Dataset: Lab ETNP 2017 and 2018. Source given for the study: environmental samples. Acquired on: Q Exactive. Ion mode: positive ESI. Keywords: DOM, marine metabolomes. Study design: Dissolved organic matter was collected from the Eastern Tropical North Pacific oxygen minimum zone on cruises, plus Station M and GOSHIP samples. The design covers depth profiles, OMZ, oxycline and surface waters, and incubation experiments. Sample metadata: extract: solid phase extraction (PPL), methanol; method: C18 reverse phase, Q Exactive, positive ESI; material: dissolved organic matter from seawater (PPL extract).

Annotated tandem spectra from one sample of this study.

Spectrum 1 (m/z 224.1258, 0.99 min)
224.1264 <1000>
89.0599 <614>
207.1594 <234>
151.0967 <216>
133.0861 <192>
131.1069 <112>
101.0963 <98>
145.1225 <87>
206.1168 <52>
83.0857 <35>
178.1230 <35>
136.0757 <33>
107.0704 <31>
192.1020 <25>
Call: C10H19NNaO3+; most likely C10H19NO3 as [M+Na]+. No structure assigned. Likely class: Fatty Acyls. Another ion of the same compound would help confirm this.

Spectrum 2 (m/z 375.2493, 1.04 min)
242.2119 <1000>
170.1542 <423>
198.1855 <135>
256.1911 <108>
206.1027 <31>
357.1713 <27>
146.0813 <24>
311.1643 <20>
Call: Fragment formulas: 242.2119 C14H28NO2+, 198.1855 C12H24NO+, 170.1542 C10H20NO+. Composition C18H35N2O6+; not identified further.

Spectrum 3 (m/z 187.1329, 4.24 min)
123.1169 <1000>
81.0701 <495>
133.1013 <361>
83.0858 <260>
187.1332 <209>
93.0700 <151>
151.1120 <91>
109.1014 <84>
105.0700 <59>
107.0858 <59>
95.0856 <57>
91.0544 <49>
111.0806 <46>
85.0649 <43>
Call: Peaks explained: 123.1169 C9H15+, 81.0701 C6H9+. C10H19O3+; most likely C10H18O3 as [M+H]+. No structure assigned.

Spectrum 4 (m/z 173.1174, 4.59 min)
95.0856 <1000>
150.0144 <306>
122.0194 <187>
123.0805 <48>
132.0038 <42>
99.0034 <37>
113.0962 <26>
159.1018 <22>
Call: Main product ions: 123.0805 C8H11O+, 95.0856 C7H11+. C9H17O3+; most likely C9H16O3 as [M+H]+. No structure assigned.

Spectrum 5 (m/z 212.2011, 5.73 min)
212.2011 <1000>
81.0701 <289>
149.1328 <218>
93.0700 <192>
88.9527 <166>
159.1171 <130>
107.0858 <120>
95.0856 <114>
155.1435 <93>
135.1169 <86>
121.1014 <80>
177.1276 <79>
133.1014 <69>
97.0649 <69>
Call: Assigned ions: 149.1328 C11H17+, 93.0700 C7H9+, 81.0701 C6H9+. Composition C13H26NO+; not identified further.

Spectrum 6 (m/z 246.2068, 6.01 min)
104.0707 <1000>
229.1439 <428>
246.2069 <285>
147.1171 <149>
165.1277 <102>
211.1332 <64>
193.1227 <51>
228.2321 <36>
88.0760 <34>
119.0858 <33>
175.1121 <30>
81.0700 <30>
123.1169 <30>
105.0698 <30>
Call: Assigned ions: 147.1171 C11H15+, 104.0707 C4H10NO2+. Composition C13H28NO3+; not identified further.

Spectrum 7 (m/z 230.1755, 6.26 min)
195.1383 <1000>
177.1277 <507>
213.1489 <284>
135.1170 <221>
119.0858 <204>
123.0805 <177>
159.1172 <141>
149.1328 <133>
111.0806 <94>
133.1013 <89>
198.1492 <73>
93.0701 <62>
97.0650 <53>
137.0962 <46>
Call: Main product ions: 213.1489 C12H21O3+, 195.1383 C12H19O2+, 177.1277 C12H17O+, 135.1170 C10H15+. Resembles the [M+NH4]+ spectrum of 3-(5,6-dihydroxyheptyl)-4-methyl-2H-furan-5-one (CC1=C(CCCCC(O)C(C)O)COC1=O, m/z 246.1700); the precursor differs by -O. Ion C12H24NO3+, neutral C12H20O3. The link is tentative.

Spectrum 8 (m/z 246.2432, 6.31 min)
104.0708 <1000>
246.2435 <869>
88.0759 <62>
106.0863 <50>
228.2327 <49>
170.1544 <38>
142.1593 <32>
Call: Composition C14H32NO2+; not identified further. Likely class: Fatty Acyls.

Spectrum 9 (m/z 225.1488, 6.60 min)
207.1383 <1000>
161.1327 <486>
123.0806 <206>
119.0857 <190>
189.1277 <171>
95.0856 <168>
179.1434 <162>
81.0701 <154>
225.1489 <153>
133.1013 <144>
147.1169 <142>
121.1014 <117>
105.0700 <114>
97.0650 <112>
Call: Main product ions: 207.1383 C13H19O2+, 161.1327 C12H17+, 123.0806 C8H11O+. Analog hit: FA 18:2;O3 | [M+H-2H2O]+ | delta -68.0626 | -C5H8. Ion formula C13H21O3+. Treat the relationship as a lead only.

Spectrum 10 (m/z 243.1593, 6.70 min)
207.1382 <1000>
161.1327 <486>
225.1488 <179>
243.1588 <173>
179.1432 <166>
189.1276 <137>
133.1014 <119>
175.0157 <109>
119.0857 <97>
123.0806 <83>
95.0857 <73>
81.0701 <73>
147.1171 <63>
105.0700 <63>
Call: Fragment formulas: 225.1488 C13H21O3+, 207.1382 C13H19O2+, 161.1327 C12H17+. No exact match. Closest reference: Dodecanedioic acid, O=C(O)CCCCCCCCCCC(=O)O ([M+H]+ 231.1591), shifted by +12.0000 (+C). So [M+H]+ of C13H22O4. Treat the relationship as a lead only.

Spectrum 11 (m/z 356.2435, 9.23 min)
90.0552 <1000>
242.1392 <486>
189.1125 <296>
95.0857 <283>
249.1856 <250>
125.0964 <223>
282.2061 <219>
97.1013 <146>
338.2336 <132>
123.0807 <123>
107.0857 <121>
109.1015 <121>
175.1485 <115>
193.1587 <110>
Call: Main product ions: 242.1392 C12H20NO4+, 189.1125 C9H17O4+, 90.0552 C3H8NO2+. C19H34NO5+; most likely C19H33NO5 as [M+H]+. No structure assigned. Likely class: Carboxylic acids and derivatives.

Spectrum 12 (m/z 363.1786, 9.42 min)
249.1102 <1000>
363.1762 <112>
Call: Composition C18H28NaO6+; not identified further.

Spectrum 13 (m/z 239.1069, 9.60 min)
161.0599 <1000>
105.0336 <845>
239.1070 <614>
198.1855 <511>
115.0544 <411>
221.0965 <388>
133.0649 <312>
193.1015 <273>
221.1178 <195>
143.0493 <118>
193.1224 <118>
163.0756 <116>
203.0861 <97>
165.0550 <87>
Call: Assigned ions: 221.0965 C16H13O+, 161.0599 C10H9O2+, 115.0544 C9H7+, 105.0336 C7H5O+. C16H15O2+; most likely C16H14O2 as [M+H]+. No structure assigned.
Structure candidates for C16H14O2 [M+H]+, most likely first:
  1,2-Dibenzoylethane, O=C(CCC(=O)c1ccccc1)c1ccccc1 (0.06)
  Cicloprofen, CC(C(=O)O)c1ccc2c(c1)Cc1ccccc1-2 (0.04)
  not listed (0.90)

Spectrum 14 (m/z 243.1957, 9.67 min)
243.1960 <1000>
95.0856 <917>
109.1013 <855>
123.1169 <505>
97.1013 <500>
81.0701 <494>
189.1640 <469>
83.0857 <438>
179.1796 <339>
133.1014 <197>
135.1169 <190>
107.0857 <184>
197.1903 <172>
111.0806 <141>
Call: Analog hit: 12-Hydroxy lauric acid | O=C(O)CCCCCCCCCCCO | [M+H]+ | delta +26.0157 | +C2H2. So [M+H]+ of C14H26O3. The formula is firmer than the structure.

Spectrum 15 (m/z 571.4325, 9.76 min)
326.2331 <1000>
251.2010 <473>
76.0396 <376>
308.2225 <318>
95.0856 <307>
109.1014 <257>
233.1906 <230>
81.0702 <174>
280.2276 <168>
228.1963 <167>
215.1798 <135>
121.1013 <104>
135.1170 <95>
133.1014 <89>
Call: Fragment formulas: 326.2331 C18H32NO4+, 251.2010 C16H27O2+. C31H59N2O7+; most likely C31H55NO7 as [M+NH4]+. No structure assigned. Likely class: Carboxylic acids and derivatives.

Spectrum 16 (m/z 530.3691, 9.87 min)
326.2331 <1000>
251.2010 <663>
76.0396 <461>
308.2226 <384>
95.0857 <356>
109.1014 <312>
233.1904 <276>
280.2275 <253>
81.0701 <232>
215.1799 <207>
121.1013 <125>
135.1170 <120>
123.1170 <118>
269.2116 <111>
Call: Assigned ions: 326.2331 C18H32NO4+, 251.2010 C16H27O2+. C28H52NO8+; most likely C28H51NO8 as [M+H]+. No structure assigned. Likely class: Carboxylic acids and derivatives.

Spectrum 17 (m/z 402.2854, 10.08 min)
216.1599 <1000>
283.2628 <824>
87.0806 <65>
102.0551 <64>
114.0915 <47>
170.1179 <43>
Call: Fragment formulas: 283.2628 C18H35O2+, 216.1599 C11H22NO3+, 170.1179 C9H16NO2+, 114.0915 C6H12NO+, 102.0551 C4H8NO2+, 87.0806 C5H11O+. Ion formula probably C21H40NO6+.

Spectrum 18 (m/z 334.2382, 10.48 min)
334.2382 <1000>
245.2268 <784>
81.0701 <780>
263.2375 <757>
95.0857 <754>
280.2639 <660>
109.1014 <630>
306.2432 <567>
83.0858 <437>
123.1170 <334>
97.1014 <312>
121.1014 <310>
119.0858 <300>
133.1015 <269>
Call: Fragment formulas: 263.2375 C18H31O+, 245.2268 C18H29+, 95.0857 C7H11+, 81.0701 C6H9+. Ion formula probably C20H32NO3+.

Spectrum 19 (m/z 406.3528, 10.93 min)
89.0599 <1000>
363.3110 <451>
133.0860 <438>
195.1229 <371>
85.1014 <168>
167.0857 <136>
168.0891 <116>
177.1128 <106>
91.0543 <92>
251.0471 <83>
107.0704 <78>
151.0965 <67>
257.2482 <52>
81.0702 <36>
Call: Peaks explained: 363.3110 C20H43O5+, 195.1229 C8H19O5+. Composition C22H48NO5+; not identified further.

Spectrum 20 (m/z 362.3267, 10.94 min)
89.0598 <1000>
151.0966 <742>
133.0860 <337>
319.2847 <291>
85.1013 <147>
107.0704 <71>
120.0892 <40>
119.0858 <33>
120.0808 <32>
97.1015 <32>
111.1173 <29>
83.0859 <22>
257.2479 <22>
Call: Fragment formulas: 319.2847 C18H39O4+, 151.0966 C6H15O4+, 107.0704 C4H11O3+, 85.1013 C6H13+. Composition C20H44NO4+; not identified further. Likely class: Organooxygen compounds.
